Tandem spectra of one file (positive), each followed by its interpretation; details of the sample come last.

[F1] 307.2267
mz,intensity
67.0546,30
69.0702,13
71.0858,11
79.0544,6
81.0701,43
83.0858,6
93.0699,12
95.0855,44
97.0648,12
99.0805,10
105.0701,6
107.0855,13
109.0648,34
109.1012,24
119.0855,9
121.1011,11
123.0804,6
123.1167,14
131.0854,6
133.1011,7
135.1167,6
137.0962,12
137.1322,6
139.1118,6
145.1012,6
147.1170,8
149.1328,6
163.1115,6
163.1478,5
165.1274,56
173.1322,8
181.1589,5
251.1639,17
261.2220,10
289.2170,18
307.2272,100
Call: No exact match. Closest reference: FA 18:3 ([M+H]+ 279.2319), shifted by +27.9949 (+CO). Likely C19H30O3, observed as [M+H]+. The link is tentative. Observed at 7.5 min.
Fragment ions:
- m/z 67.0546 C5H7+
- m/z 69.0702 C5H9+
- m/z 79.0544 C6H7+
- m/z 81.0701 C6H9+
- m/z 83.0858 C6H11+
- m/z 93.0699 C7H9+
- m/z 95.0855 C7H11+
- m/z 97.0648 C6H9O+
- m/z 105.0701 C8H9+
- m/z 107.0855 C8H11+
- m/z 109.0648 C7H9O+
- m/z 109.1012 C8H13+
- m/z 119.0855 C9H11+
- m/z 121.1011 C9H13+
- m/z 123.0804 C8H11O+
- m/z 123.1167 C9H15+
- m/z 135.1167 C10H15+
- m/z 137.0962 C9H13O+
- m/z 137.1322 C10H17+
- m/z 145.1012 C11H13+
- m/z 147.1170 C11H15+
- m/z 149.1328 C11H17+
- m/z 163.1115 C11H15O+
- m/z 163.1478 C12H19+
- m/z 165.1274 C11H17O+
- m/z 173.1322 C13H17+
- m/z 251.1639 C15H23O3+ (C4H8 lost)
- m/z 261.2220 C18H29O+ (CH2O2 lost)
- m/z 289.2170 C19H29O2+ (H2O lost)
- m/z 307.2272 C19H31O3+ precursor

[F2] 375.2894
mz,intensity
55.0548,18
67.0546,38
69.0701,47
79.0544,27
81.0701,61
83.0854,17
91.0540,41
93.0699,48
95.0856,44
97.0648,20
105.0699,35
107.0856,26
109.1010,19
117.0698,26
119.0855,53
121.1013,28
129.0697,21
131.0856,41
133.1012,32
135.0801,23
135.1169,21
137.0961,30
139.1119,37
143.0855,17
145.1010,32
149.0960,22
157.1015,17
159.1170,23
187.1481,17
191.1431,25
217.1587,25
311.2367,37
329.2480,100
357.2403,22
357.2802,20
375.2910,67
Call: The ion is C24H39O3+. Observed at 7.6 min.
Fragment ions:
- m/z 55.0548 C4H7+
- m/z 67.0546 C5H7+
- m/z 69.0701 C5H9+
- m/z 79.0544 C6H7+
- m/z 81.0701 C6H9+
- m/z 83.0854 C6H11+
- m/z 91.0540 C7H7+
- m/z 93.0699 C7H9+
- m/z 95.0856 C7H11+
- m/z 97.0648 C6H9O+
- m/z 105.0699 C8H9+
- m/z 107.0856 C8H11+
- m/z 109.1010 C8H13+
- m/z 117.0698 C9H9+
- m/z 119.0855 C9H11+
- m/z 121.1013 C9H13+
- m/z 129.0697 C10H9+
- m/z 135.0801 C9H11O+
- m/z 135.1169 C10H15+
- m/z 137.0961 C9H13O+
- m/z 139.1119 C9H15O+
- m/z 143.0855 C11H11+
- m/z 145.1010 C11H13+
- m/z 149.0960 C10H13O+
- m/z 157.1015 C12H13+
- m/z 159.1170 C12H15+
- m/z 187.1481 C14H19+
- m/z 191.1431 C13H19O+
- m/z 217.1587 C15H21O+
- m/z 311.2367 C22H31O+ (C2H8O2 lost)
- m/z 329.2480 C22H33O2+ (C2H6O lost)
- m/z 375.2910 C24H39O3+ precursor

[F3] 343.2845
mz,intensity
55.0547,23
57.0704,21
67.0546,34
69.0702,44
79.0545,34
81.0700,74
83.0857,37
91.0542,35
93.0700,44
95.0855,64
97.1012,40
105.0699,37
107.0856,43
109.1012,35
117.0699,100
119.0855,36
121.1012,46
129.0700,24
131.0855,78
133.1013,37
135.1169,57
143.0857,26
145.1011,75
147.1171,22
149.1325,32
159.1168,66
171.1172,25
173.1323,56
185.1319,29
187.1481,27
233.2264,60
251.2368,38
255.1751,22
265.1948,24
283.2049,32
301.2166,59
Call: Ion C20H39O4+, likely [M+H]+ of C20H38O4; structure open. Observed at 7.6 min.
Fragment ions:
- m/z 55.0547 C4H7+
- m/z 57.0704 C4H9+
- m/z 67.0546 C5H7+
- m/z 69.0702 C5H9+
- m/z 79.0545 C6H7+
- m/z 81.0700 C6H9+
- m/z 83.0857 C6H11+
- m/z 91.0542 C7H7+
- m/z 93.0700 C7H9+
- m/z 95.0855 C7H11+
- m/z 97.1012 C7H13+
- m/z 105.0699 C8H9+
- m/z 107.0856 C8H11+
- m/z 109.1012 C8H13+
- m/z 117.0699 C9H9+
- m/z 119.0855 C9H11+
- m/z 121.1012 C9H13+
- m/z 129.0700 C10H9+
- m/z 135.1169 C10H15+
- m/z 143.0857 C11H11+
- m/z 145.1011 C11H13+
- m/z 147.1171 C11H15+
- m/z 149.1325 C11H17+
- m/z 159.1168 C12H15+
- m/z 171.1172 C13H15+
- m/z 173.1323 C13H17+
- m/z 185.1319 C14H17+
- m/z 187.1481 C14H19+
- m/z 233.2264 C17H29+
- m/z 251.2368 C17H31O+ (C3H8O3 lost)

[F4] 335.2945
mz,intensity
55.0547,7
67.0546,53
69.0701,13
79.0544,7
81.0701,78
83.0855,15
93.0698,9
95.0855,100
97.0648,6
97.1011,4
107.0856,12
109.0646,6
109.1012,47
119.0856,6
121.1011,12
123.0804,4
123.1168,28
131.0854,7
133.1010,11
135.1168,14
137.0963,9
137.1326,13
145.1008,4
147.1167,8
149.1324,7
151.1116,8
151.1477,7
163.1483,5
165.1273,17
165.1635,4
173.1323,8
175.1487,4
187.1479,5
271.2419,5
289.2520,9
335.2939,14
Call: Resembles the [M+H]+ spectrum of FA 18:3 ethyl ester (m/z 307.2632); the precursor differs by +C2H4. So [M+H]+ of C22H38O2. Probably C2H4 more (chain two carbons longer, or two methyls); the site is not known. Observed at 8.2 min.
Fragment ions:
- m/z 55.0547 C4H7+
- m/z 67.0546 C5H7+
- m/z 69.0701 C5H9+
- m/z 79.0544 C6H7+
- m/z 81.0701 C6H9+
- m/z 83.0855 C6H11+
- m/z 93.0698 C7H9+
- m/z 95.0855 C7H11+
- m/z 97.0648 C6H9O+
- m/z 97.1011 C7H13+
- m/z 107.0856 C8H11+
- m/z 109.1012 C8H13+
- m/z 119.0856 C9H11+
- m/z 121.1011 C9H13+
- m/z 123.0804 C8H11O+
- m/z 123.1168 C9H15+
- m/z 135.1168 C10H15+
- m/z 137.0963 C9H13O+
- m/z 137.1326 C10H17+
- m/z 145.1008 C11H13+
- m/z 147.1167 C11H15+
- m/z 149.1324 C11H17+
- m/z 151.1116 C10H15O+
- m/z 151.1477 C11H19+
- m/z 163.1483 C12H19+
- m/z 165.1273 C11H17O+
- m/z 165.1635 C12H21+
- m/z 173.1323 C13H17+
- m/z 175.1487 C13H19+
- m/z 271.2419 C20H31+ (C2H8O2 lost)
- m/z 289.2520 C20H33O+ (C2H6O lost)
- m/z 335.2939 C22H39O2+ precursor

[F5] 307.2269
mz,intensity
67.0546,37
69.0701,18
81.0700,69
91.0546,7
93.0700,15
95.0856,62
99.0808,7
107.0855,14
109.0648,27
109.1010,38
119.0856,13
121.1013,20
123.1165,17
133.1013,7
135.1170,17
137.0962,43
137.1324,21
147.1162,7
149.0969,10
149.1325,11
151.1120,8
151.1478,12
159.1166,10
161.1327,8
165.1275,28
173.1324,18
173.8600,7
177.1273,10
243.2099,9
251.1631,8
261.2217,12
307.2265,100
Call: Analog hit: FA 18:2;O methyl ester | [M+H-H2O]+ | delta +13.9793 | +O -H2. Ion formula C19H31O3+. Reads as CH2 oxidized to a carbonyl. The formula is firmer than the structure. Observed at 8.3 min.
Fragment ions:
- m/z 67.0546 C5H7+
- m/z 69.0701 C5H9+
- m/z 81.0700 C6H9+
- m/z 91.0546 C7H7+
- m/z 93.0700 C7H9+
- m/z 95.0856 C7H11+
- m/z 107.0855 C8H11+
- m/z 109.0648 C7H9O+
- m/z 109.1010 C8H13+
- m/z 119.0856 C9H11+
- m/z 121.1013 C9H13+
- m/z 123.1165 C9H15+
- m/z 135.1170 C10H15+
- m/z 137.0962 C9H13O+
- m/z 137.1324 C10H17+
- m/z 147.1162 C11H15+
- m/z 149.0969 C10H13O+
- m/z 149.1325 C11H17+
- m/z 151.1120 C10H15O+
- m/z 151.1478 C11H19+
- m/z 159.1166 C12H15+
- m/z 161.1327 C12H17+
- m/z 165.1275 C11H17O+
- m/z 173.1324 C13H17+
- m/z 177.1273 C12H17O+
- m/z 243.2099 C18H27+ (CH2O2 + H2O lost)
- m/z 261.2217 C18H29O+ (CH2O2 lost)
- m/z 307.2265 C19H31O3+ precursor

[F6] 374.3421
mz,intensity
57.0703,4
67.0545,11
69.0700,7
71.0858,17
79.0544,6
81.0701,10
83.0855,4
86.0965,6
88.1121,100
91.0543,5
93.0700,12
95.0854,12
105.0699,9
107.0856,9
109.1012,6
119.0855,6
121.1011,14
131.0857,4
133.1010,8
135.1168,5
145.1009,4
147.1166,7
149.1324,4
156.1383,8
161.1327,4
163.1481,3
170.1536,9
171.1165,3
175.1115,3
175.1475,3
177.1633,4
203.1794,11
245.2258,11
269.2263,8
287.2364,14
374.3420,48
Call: Ion C25H44NO+, likely [M+H]+ of C25H43NO; structure open. Observed at 8.5 min.
Fragment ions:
- m/z 67.0545 C5H7+
- m/z 69.0700 C5H9+
- m/z 71.0858 C5H11+
- m/z 79.0544 C6H7+
- m/z 81.0701 C6H9+
- m/z 83.0855 C6H11+
- m/z 86.0965 C5H12N+
- m/z 88.1121 C5H14N+
- m/z 91.0543 C7H7+
- m/z 93.0700 C7H9+
- m/z 95.0854 C7H11+
- m/z 105.0699 C8H9+
- m/z 107.0856 C8H11+
- m/z 109.1012 C8H13+
- m/z 119.0855 C9H11+
- m/z 121.1011 C9H13+
- m/z 135.1168 C10H15+
- m/z 147.1166 C11H15+
- m/z 156.1383 C9H18NO+
- m/z 161.1327 C12H17+
- m/z 170.1536 C10H20NO+
- m/z 177.1633 C13H21+
- m/z 203.1794 C15H23+
- m/z 245.2258 C18H29+
- m/z 287.2364 C20H31O+ (C5H13N lost)
- m/z 374.3420 C25H44NO+ precursor
Structure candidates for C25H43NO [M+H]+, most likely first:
- 0.17 CCCCC=CCC=CCC=CCC=CCCCCC(=O)NCCCCC (in silico)
- 0.83 none of these

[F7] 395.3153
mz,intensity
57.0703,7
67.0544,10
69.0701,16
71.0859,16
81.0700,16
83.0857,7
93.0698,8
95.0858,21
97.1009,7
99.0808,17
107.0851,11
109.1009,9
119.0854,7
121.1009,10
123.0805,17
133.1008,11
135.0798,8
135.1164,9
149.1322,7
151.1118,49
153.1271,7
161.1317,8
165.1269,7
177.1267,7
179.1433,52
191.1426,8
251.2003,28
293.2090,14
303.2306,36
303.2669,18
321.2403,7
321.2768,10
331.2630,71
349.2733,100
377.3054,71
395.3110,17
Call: The ion is C24H43O4+. Observed at 7.8 min.
Fragment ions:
- m/z 57.0703 C4H9+
- m/z 67.0544 C5H7+
- m/z 69.0701 C5H9+
- m/z 71.0859 C5H11+
- m/z 81.0700 C6H9+
- m/z 83.0857 C6H11+
- m/z 93.0698 C7H9+
- m/z 95.0858 C7H11+
- m/z 97.1009 C7H13+
- m/z 99.0808 C6H11O+
- m/z 107.0851 C8H11+
- m/z 109.1009 C8H13+
- m/z 119.0854 C9H11+
- m/z 121.1009 C9H13+
- m/z 123.0805 C8H11O+
- m/z 135.0798 C9H11O+
- m/z 135.1164 C10H15+
- m/z 149.1322 C11H17+
- m/z 151.1118 C10H15O+
- m/z 153.1271 C10H17O+
- m/z 161.1317 C12H17+
- m/z 165.1269 C11H17O+
- m/z 177.1267 C12H17O+
- m/z 179.1433 C12H19O+
- m/z 191.1426 C13H19O+
- m/z 251.2003 C16H27O2+
- m/z 331.2630 C22H35O2+ (C2H8O2 lost)
- m/z 349.2733 C22H37O3+ (C2H6O lost)
- m/z 377.3054 C24H41O3+ (H2O lost)
- m/z 395.3110 C24H43O4+ precursor

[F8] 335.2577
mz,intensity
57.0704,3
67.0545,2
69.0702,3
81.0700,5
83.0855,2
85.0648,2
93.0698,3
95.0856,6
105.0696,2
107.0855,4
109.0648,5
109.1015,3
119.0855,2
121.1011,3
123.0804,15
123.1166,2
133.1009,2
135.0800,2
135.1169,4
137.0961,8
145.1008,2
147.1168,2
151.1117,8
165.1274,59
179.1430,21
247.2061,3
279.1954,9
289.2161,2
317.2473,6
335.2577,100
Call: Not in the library, but it fragments like FA 18:4 ethyl ester offset by +30.0106 = +CH2O. Ion C21H35O3+, neutral C21H34O3. Treat the relationship as a lead only. Observed at 7.7 min.
Fragment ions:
- m/z 57.0704 C4H9+
- m/z 67.0545 C5H7+
- m/z 69.0702 C5H9+
- m/z 81.0700 C6H9+
- m/z 83.0855 C6H11+
- m/z 85.0648 C5H9O+
- m/z 93.0698 C7H9+
- m/z 95.0856 C7H11+
- m/z 105.0696 C8H9+
- m/z 107.0855 C8H11+
- m/z 109.0648 C7H9O+
- m/z 109.1015 C8H13+
- m/z 119.0855 C9H11+
- m/z 121.1011 C9H13+
- m/z 123.0804 C8H11O+
- m/z 123.1166 C9H15+
- m/z 135.0800 C9H11O+
- m/z 135.1169 C10H15+
- m/z 137.0961 C9H13O+
- m/z 145.1008 C11H13+
- m/z 147.1168 C11H15+
- m/z 151.1117 C10H15O+
- m/z 165.1274 C11H17O+
- m/z 179.1430 C12H19O+
- m/z 247.2061 C17H27O+ (C4H8O2 lost)
- m/z 289.2161 C19H29O2+ (C2H6O lost)
- m/z 335.2577 C21H35O3+ precursor

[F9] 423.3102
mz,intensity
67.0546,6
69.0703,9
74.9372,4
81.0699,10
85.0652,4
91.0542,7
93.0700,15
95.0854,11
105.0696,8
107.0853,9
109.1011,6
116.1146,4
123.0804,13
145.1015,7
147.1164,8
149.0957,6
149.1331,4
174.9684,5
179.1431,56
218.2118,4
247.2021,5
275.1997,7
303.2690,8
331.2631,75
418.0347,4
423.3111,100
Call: The ion is C25H43O5+. Observed at 8.0 min.
Fragment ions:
- m/z 67.0546 C5H7+
- m/z 69.0703 C5H9+
- m/z 81.0699 C6H9+
- m/z 85.0652 C5H9O+
- m/z 91.0542 C7H7+
- m/z 93.0700 C7H9+
- m/z 95.0854 C7H11+
- m/z 105.0696 C8H9+
- m/z 107.0853 C8H11+
- m/z 109.1011 C8H13+
- m/z 123.0804 C8H11O+
- m/z 145.1015 C11H13+
- m/z 147.1164 C11H15+
- m/z 149.0957 C10H13O+
- m/z 149.1331 C11H17+
- m/z 179.1431 C12H19O+
- m/z 275.1997 C18H27O2+
- m/z 303.2690 C21H35O+
- m/z 331.2631 C22H35O2+ (C3H8O3 lost)
- m/z 423.3111 C25H43O5+ precursor

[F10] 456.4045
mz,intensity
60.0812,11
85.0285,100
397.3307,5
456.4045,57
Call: CAR 20:0, C27H53NO4, [M+H]+; acylcarnitine by its class-specific fragments. The spectrum gives chain length, not branching or attachment site. Observed at 7.8 min.
Fragment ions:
- m/z 60.0812 C3H10N+
- m/z 85.0285 C4H5O2+
- m/z 397.3307 C24H45O4+ (C3H9N lost)
- m/z 456.4045 C27H54NO4+ precursor

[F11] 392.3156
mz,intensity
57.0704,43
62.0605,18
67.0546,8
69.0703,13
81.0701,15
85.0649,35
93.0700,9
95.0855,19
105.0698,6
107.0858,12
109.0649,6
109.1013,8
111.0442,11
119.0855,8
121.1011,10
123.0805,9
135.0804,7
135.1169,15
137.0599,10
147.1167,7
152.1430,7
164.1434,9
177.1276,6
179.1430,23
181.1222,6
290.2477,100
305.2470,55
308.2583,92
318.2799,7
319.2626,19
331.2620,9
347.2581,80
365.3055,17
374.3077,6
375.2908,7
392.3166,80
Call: Ion C24H42NO3+, likely [M+H]+ of C24H41NO3; structure open. Observed at 7.9 min.
Fragment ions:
- m/z 57.0704 C4H9+
- m/z 62.0605 C2H8NO+
- m/z 67.0546 C5H7+
- m/z 69.0703 C5H9+
- m/z 81.0701 C6H9+
- m/z 85.0649 C5H9O+
- m/z 93.0700 C7H9+
- m/z 95.0855 C7H11+
- m/z 105.0698 C8H9+
- m/z 107.0858 C8H11+
- m/z 109.0649 C7H9O+
- m/z 109.1013 C8H13+
- m/z 111.0442 C6H7O2+
- m/z 119.0855 C9H11+
- m/z 121.1011 C9H13+
- m/z 123.0805 C8H11O+
- m/z 135.0804 C9H11O+
- m/z 135.1169 C10H15+
- m/z 137.0599 C8H9O2+
- m/z 147.1167 C11H15+
- m/z 152.1430 C10H18N+
- m/z 164.1434 C11H18N+
- m/z 177.1276 C12H17O+
- m/z 179.1430 C12H19O+
- m/z 181.1222 C11H17O2+
- m/z 290.2477 C19H32NO+
- m/z 305.2470 C20H33O2+ (C4H9NO lost)
- m/z 308.2583 C19H34NO2+ (C5H8O lost)
- m/z 318.2799 C21H36NO+ (C3H6O2 lost)
- m/z 319.2626 C21H35O2+ (C3H7NO lost)
- m/z 331.2620 C22H35O2+ (C2H7NO lost)
- m/z 347.2581 C22H35O3+ (C2H7N lost)
- m/z 365.3055 C23H41O3+ (HCN lost)
- m/z 392.3166 C24H42NO3+ precursor

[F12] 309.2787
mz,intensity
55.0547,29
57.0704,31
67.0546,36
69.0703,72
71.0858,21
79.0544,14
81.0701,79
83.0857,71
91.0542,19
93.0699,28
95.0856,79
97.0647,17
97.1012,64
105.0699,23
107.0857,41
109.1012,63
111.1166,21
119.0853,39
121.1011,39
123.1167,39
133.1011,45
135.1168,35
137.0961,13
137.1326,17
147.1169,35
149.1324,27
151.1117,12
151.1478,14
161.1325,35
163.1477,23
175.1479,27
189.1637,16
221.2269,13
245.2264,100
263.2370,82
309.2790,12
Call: C20H36O2, seen as [M+H]+: FA 18:2 ethyl ester. Belongs to fatty acid ester. Observed at 7.9 min.
Fragment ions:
- m/z 79.0544 C6H7+
- m/z 81.0701 C6H9+
- m/z 83.0857 C6H11+
- m/z 91.0542 C7H7+
- m/z 93.0699 C7H9+
- m/z 95.0856 C7H11+
- m/z 97.0647 C6H9O+
- m/z 97.1012 C7H13+
- m/z 105.0699 C8H9+
- m/z 107.0857 C8H11+
- m/z 109.1012 C8H13+
- m/z 111.1166 C8H15+
- m/z 119.0853 C9H11+
- m/z 121.1011 C9H13+
- m/z 123.1167 C9H15+
- m/z 135.1168 C10H15+
- m/z 137.1326 C10H17+
- m/z 147.1169 C11H15+
- m/z 149.1324 C11H17+
- m/z 151.1117 C10H15O+
- m/z 151.1478 C11H19+
- m/z 161.1325 C12H17+
- m/z 163.1477 C12H19+
- m/z 221.2269 C16H29+ (C4H8O2 lost)
- m/z 245.2264 C18H29+ (C2H8O2 lost)
- m/z 263.2370 C18H31O+ (C2H6O lost)
- m/z 309.2790 C20H37O2+ precursor

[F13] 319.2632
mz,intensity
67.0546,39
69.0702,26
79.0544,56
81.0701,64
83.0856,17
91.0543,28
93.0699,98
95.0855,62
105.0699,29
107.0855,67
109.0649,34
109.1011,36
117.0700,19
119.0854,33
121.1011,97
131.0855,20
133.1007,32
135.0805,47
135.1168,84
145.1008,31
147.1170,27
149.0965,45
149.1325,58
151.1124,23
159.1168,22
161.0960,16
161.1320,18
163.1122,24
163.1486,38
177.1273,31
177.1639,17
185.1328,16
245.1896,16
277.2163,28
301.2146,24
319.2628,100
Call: The ion is C21H35O2+. Observed at 7.6 min.
Fragment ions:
- m/z 67.0546 C5H7+
- m/z 69.0702 C5H9+
- m/z 79.0544 C6H7+
- m/z 81.0701 C6H9+
- m/z 83.0856 C6H11+
- m/z 91.0543 C7H7+
- m/z 93.0699 C7H9+
- m/z 95.0855 C7H11+
- m/z 105.0699 C8H9+
- m/z 107.0855 C8H11+
- m/z 109.0649 C7H9O+
- m/z 109.1011 C8H13+
- m/z 117.0700 C9H9+
- m/z 119.0854 C9H11+
- m/z 121.1011 C9H13+
- m/z 135.0805 C9H11O+
- m/z 135.1168 C10H15+
- m/z 145.1008 C11H13+
- m/z 147.1170 C11H15+
- m/z 149.0965 C10H13O+
- m/z 149.1325 C11H17+
- m/z 151.1124 C10H15O+
- m/z 159.1168 C12H15+
- m/z 161.0960 C11H13O+
- m/z 161.1320 C12H17+
- m/z 163.1122 C11H15O+
- m/z 163.1486 C12H19+
- m/z 177.1273 C12H17O+
- m/z 177.1639 C13H21+
- m/z 245.1896 C17H25O+ (C4H10O lost)
- m/z 277.2163 C18H29O2+ (C3H6 lost)
- m/z 319.2628 C21H35O2+ precursor

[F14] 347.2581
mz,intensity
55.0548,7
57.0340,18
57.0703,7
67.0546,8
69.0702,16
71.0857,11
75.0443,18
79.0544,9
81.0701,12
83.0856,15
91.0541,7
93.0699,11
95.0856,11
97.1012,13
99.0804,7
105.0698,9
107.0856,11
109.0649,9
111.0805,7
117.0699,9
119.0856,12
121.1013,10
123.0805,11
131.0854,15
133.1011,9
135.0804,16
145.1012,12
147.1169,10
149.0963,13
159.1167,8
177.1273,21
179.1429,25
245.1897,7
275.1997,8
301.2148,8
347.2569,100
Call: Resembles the [M+H-H2O]+ spectrum of FA 18:3;O2 (m/z 293.2111); the precursor differs by +C4H6. Ion formula C22H35O3+. The formula is firmer than the structure. Observed at 7.8 min.
Fragment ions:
- m/z 55.0548 C4H7+
- m/z 57.0340 C3H5O+
- m/z 67.0546 C5H7+
- m/z 69.0702 C5H9+
- m/z 79.0544 C6H7+
- m/z 81.0701 C6H9+
- m/z 83.0856 C6H11+
- m/z 91.0541 C7H7+
- m/z 93.0699 C7H9+
- m/z 95.0856 C7H11+
- m/z 97.1012 C7H13+
- m/z 105.0698 C8H9+
- m/z 107.0856 C8H11+
- m/z 109.0649 C7H9O+
- m/z 111.0805 C7H11O+
- m/z 117.0699 C9H9+
- m/z 119.0856 C9H11+
- m/z 121.1013 C9H13+
- m/z 123.0805 C8H11O+
- m/z 135.0804 C9H11O+
- m/z 145.1012 C11H13+
- m/z 147.1169 C11H15+
- m/z 149.0963 C10H13O+
- m/z 159.1167 C12H15+
- m/z 177.1273 C12H17O+
- m/z 179.1429 C12H19O+
- m/z 275.1997 C18H27O2+ (C4H8O lost)
- m/z 347.2569 C22H35O3+ precursor

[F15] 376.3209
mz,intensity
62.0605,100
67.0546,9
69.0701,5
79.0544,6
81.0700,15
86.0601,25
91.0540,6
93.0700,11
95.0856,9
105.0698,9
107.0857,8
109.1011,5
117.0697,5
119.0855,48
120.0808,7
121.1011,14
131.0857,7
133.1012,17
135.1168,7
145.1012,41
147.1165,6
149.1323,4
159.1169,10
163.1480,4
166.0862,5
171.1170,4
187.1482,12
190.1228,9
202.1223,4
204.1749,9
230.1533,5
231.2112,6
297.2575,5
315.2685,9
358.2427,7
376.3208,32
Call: Fragments are those of a N-acylethanolamine. Mass fits NAE 22:4, C24H41NO2, as [M+H]+. Double-bond position and branching are not determined. Observed at 7.6 min.
Fragment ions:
- m/z 62.0605 C2H8NO+
- m/z 67.0546 C5H7+
- m/z 69.0701 C5H9+
- m/z 79.0544 C6H7+
- m/z 81.0700 C6H9+
- m/z 86.0601 C4H8NO+
- m/z 91.0540 C7H7+
- m/z 93.0700 C7H9+
- m/z 95.0856 C7H11+
- m/z 105.0698 C8H9+
- m/z 107.0857 C8H11+
- m/z 109.1011 C8H13+
- m/z 117.0697 C9H9+
- m/z 119.0855 C9H11+
- m/z 120.0808 C8H10N+
- m/z 121.1011 C9H13+
- m/z 135.1168 C10H15+
- m/z 145.1012 C11H13+
- m/z 147.1165 C11H15+
- m/z 159.1169 C12H15+
- m/z 166.0862 C9H12NO2+
- m/z 171.1170 C13H15+
- m/z 187.1482 C14H19+
- m/z 190.1228 C12H16NO+
- m/z 202.1223 C13H16NO+
- m/z 204.1749 C14H22N+
- m/z 231.2112 C17H27+
- m/z 297.2575 C22H33+ (C2H9NO2 lost)
- m/z 315.2685 C22H35O+ (C2H7NO lost)
- m/z 376.3208 C24H42NO2+ precursor

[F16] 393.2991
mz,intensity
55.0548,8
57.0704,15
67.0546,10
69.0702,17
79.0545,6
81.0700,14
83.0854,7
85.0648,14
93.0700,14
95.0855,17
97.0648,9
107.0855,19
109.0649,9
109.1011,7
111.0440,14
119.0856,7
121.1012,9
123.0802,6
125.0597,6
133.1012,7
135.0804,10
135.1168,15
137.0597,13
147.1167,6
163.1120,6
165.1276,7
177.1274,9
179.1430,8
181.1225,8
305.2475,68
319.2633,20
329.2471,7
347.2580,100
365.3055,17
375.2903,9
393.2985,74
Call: The ion is C24H41O4+. Observed at 7.8 min.
Fragment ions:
- m/z 55.0548 C4H7+
- m/z 57.0704 C4H9+
- m/z 67.0546 C5H7+
- m/z 69.0702 C5H9+
- m/z 79.0545 C6H7+
- m/z 81.0700 C6H9+
- m/z 83.0854 C6H11+
- m/z 85.0648 C5H9O+
- m/z 93.0700 C7H9+
- m/z 95.0855 C7H11+
- m/z 97.0648 C6H9O+
- m/z 107.0855 C8H11+
- m/z 109.0649 C7H9O+
- m/z 109.1011 C8H13+
- m/z 111.0440 C6H7O2+
- m/z 119.0856 C9H11+
- m/z 121.1012 C9H13+
- m/z 123.0802 C8H11O+
- m/z 125.0597 C7H9O2+
- m/z 135.0804 C9H11O+
- m/z 135.1168 C10H15+
- m/z 137.0597 C8H9O2+
- m/z 147.1167 C11H15+
- m/z 163.1120 C11H15O+
- m/z 165.1276 C11H17O+
- m/z 177.1274 C12H17O+
- m/z 179.1430 C12H19O+
- m/z 181.1225 C11H17O2+
- m/z 305.2475 C20H33O2+ (C4H8O2 lost)
- m/z 319.2633 C21H35O2+ (C3H6O2 lost)
- m/z 329.2471 C22H33O2+ (C2H8O2 lost)
- m/z 347.2580 C22H35O3+ (C2H6O lost)
- m/z 365.3055 C23H41O3+ (CO lost)
- m/z 375.2903 C24H39O3+ (H2O lost)
- m/z 393.2985 C24H41O4+ precursor

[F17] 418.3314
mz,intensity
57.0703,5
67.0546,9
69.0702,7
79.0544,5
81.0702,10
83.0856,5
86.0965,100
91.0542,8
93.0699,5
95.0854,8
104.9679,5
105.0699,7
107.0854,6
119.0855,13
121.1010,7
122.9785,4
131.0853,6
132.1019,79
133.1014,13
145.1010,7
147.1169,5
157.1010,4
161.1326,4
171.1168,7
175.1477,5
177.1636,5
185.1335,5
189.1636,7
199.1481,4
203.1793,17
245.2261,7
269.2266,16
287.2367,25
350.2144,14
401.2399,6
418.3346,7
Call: Ion C26H44NO3+, likely [M+H]+ of C26H43NO3; structure open. Class: Carboxylic acids and derivatives. Observed at 7.9 min.
Fragment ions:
- m/z 57.0703 C4H9+
- m/z 67.0546 C5H7+
- m/z 69.0702 C5H9+
- m/z 79.0544 C6H7+
- m/z 81.0702 C6H9+
- m/z 83.0856 C6H11+
- m/z 86.0965 C5H12N+
- m/z 91.0542 C7H7+
- m/z 93.0699 C7H9+
- m/z 95.0854 C7H11+
- m/z 105.0699 C8H9+
- m/z 107.0854 C8H11+
- m/z 119.0855 C9H11+
- m/z 121.1010 C9H13+
- m/z 132.1019 C6H14NO2+
- m/z 145.1010 C11H13+
- m/z 147.1169 C11H15+
- m/z 157.1010 C12H13+
- m/z 161.1326 C12H17+
- m/z 171.1168 C13H15+
- m/z 175.1477 C13H19+
- m/z 177.1636 C13H21+
- m/z 185.1335 C14H17+
- m/z 189.1636 C14H21+
- m/z 199.1481 C15H19+
- m/z 203.1793 C15H23+
- m/z 245.2261 C18H29+
- m/z 269.2266 C20H29+
- m/z 287.2367 C20H31O+
- m/z 418.3346 C26H44NO3+ precursor

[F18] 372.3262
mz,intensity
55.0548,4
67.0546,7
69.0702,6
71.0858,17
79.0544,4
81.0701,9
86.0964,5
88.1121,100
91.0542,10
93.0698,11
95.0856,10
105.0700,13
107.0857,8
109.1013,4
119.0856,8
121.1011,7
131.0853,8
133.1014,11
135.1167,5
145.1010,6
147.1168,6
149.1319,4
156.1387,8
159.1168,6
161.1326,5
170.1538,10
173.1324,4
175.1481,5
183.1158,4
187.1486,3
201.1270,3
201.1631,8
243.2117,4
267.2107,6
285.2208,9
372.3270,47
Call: The ion is C25H42NO+. Class: Fatty Acyls. Observed at 8.2 min.
Fragment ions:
- m/z 55.0548 C4H7+
- m/z 67.0546 C5H7+
- m/z 69.0702 C5H9+
- m/z 71.0858 C5H11+
- m/z 79.0544 C6H7+
- m/z 81.0701 C6H9+
- m/z 86.0964 C5H12N+
- m/z 88.1121 C5H14N+
- m/z 91.0542 C7H7+
- m/z 93.0698 C7H9+
- m/z 95.0856 C7H11+
- m/z 105.0700 C8H9+
- m/z 107.0857 C8H11+
- m/z 109.1013 C8H13+
- m/z 119.0856 C9H11+
- m/z 121.1011 C9H13+
- m/z 135.1167 C10H15+
- m/z 145.1010 C11H13+
- m/z 147.1168 C11H15+
- m/z 156.1387 C9H18NO+
- m/z 159.1168 C12H15+
- m/z 161.1326 C12H17+
- m/z 170.1538 C10H20NO+
- m/z 175.1481 C13H19+
- m/z 201.1631 C15H21+
- m/z 243.2117 C18H27+
- m/z 285.2208 C20H29O+ (C5H13N lost)
- m/z 372.3270 C25H42NO+ precursor
Structure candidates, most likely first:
- 0.07 amylamine-C20:5, CCC=CCC=CCC=CCC=CCC=CCCCC(=O)NCCCCC as [M+H]+
- 0.06 CCCCCNC(=O)CCCC=CCC=CCC=CC=CC(O)CCCCC as [M+H-H2O]+ (in silico)
- 0.87 none of these

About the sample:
Source given for the study: environmental samples
MS platform: Q Exactive
This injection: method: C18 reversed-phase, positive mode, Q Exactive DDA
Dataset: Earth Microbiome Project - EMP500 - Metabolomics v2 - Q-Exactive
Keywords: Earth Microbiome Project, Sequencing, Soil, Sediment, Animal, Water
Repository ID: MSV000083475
